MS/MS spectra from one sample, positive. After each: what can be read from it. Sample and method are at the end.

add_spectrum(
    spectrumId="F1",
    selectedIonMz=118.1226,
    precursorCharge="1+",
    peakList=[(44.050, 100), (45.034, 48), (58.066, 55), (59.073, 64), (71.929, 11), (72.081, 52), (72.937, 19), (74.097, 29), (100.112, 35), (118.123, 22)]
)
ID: Formula C6H15NO, ion [M+H]+. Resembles N,N-Diethylethanolamine (CCN(CC)CCO) but not peak for peak; possibly an isomer. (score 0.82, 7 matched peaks).
Peak assignments: 118.123: C6H16NO+ precursor | 100.112: C6H14N+ | 74.097: C4H12N+ | 72.081: C4H10N+ | 58.066: C3H8N+ | 45.034: C2H5O+ | 44.050: C2H6N+

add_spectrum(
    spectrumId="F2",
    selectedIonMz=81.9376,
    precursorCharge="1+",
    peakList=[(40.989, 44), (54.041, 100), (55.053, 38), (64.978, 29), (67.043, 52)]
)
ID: No confident match or formula.

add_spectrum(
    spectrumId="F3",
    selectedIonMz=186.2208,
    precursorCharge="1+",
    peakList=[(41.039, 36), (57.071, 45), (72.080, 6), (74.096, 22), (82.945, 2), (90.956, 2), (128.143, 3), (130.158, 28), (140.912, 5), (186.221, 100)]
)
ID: Ion formula C12H28N+; adduct and structure open. (p = 1.00).
Peak assignments: 186.221: C12H28N+ precursor | 130.158: C8H20N+ | 128.143: C8H18N+ | 74.096: C4H12N+ | 72.080: C4H10N+ | 57.071: C4H9+ | 41.039: C3H5+

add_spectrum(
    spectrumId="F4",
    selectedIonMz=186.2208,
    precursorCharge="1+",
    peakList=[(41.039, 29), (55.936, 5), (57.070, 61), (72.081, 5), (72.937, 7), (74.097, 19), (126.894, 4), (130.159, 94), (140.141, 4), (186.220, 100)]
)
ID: Ion formula C12H28N+; adduct and structure open. (p = 1.00).
Peak assignments: 186.220: C12H28N+ precursor | 130.159: C8H20N+ | 74.097: C4H12N+ | 72.081: C4H10N+ | 57.070: C4H9+ | 41.039: C3H5+

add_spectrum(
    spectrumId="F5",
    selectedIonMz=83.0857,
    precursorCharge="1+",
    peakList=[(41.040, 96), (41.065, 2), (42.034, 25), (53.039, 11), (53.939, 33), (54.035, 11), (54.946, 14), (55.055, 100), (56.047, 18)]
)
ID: Ion formula C6H11+; adduct and structure open. (p = 0.94).
Peak assignments: 55.055: C4H7+ | 53.039: C4H5+ | 41.040: C3H5+

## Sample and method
Organism: Homo sapiens
Instrument: 6545 Q-TOF LC/MS
Dataset: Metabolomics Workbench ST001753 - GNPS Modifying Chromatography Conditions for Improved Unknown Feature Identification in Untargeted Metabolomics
Keywords: GNPS
